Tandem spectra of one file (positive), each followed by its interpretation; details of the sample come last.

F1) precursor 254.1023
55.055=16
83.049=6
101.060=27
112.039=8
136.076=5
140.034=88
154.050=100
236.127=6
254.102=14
Ion formula C12H16NO5+; adduct and structure open. Likely class: Pyridines and derivatives. It comes off at 71 s.
Assigned peaks: 55.055: C4H7+; 83.049: C5H7O+; 101.060: C5H9O2+; 112.039: C5H6NO2+; 136.076: C8H10NO+; 140.034: C6H6NO3+; 154.050: C7H8NO3+; 254.102: C12H16NO5+ precursor

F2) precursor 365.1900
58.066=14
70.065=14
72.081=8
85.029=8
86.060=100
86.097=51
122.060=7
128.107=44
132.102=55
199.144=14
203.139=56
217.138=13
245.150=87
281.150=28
C15H29N2O8+; most likely C15H28N2O8 as [M+H]+. No structure assigned. Likely class: Carboxylic acids and derivatives. It comes off at 76 s.
Assigned peaks: 58.066: C3H8N+; 70.065: C4H8N+; 72.081: C4H10N+; 85.029: C4H5O2+; 86.060: C4H8NO+; 86.097: C5H12N+; 122.060: C7H8NO+; 128.107: C7H14NO+; 132.102: C6H14NO2+; 199.144: C10H19N2O2+; 203.139: C9H19N2O3+; 245.150: C11H21N2O4+; 281.150: C14H21N2O4+

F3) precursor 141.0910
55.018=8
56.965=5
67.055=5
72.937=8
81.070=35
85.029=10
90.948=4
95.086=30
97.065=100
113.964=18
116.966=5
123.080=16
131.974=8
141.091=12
Ion formula C8H13O2+; adduct and structure open. It comes off at 77 s.
Chance of each structure for C8H12O2 [M+H]+: ethenyl hex-2-enoate, C=COC(=O)C=CCCC: 23%; 6-ethenoxyhex-1-en-3-one, C=COCCCC(=O)C=C: 7%; CCCC=CC(=O)CC=O (in silico): 5%; 5-oxooct-6-enal, CC=CC(=O)CCCC=O: 4%; ethenyl 4-methylpent-2-enoate, C=COC(=O)C=CC(C)C: 4%; not listed: 57%
Assigned peaks: 55.018: C3H3O+; 67.055: C5H7+; 81.070: C6H9+; 85.029: C4H5O2+; 95.086: C7H11+; 97.065: C6H9O+; 123.080: C8H11O+; 141.091: C8H13O2+ precursor

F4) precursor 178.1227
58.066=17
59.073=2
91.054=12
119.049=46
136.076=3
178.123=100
Ion formula C11H16NO+; adduct and structure open. It comes off at 79 s.
Chance of each structure for C11H16NO [M]+: (3-formylphenyl)methyl-trimethylazanium, C[N+](C)(C)Cc1cccc(C=O)c1: 30%; (2-formylphenyl)methyl-trimethylazanium, C[N+](C)(C)Cc1ccccc1C=O: 27%; trimethyl(phenacyl)azanium, C[N+](C)(C)CC(=O)c1ccccc1: 16%; (4-formylphenyl)methyl-trimethylazanium, C[N+](C)(C)Cc1ccc(C=O)cc1: 4%; not listed: 23%
Assigned peaks: 58.066: C3H8N+; 91.054: C7H7+; 119.049: C8H7O+; 136.076: C8H10NO+; 178.123: C11H16NO+ precursor

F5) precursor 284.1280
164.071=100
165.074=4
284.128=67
Ion formula probably C17H18NO3+. It comes off at 81 s.
Chance of each structure for C17H17NO3 [M+H]+: Oc1ccc2c(c1)CC1c3cc(O)c(O)cc3CCN1C2: 4%; Oc1cc2c(cc1O)C1Cc3cccc(O)c3CN1CC2: 4%; Oc1ccc2c(c1)CN1CCc3cc(O)c(O)cc3C1C2 (in silico): 3%; not listed: 89%
Assigned peaks: 164.071: C9H10NO2+; 284.128: C17H18NO3+ precursor

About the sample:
Sample origin: Homo sapiens
Mass spectrometer: Q Exactive
Study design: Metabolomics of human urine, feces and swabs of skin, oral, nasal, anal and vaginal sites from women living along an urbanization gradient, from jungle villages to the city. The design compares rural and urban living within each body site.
Method: C18 positive ESI, Q Exactive
Material: feces
Extract: ethanol-water (9:1)
Clinical group: healthy
Dataset: Amerindians UrbanizationGradient
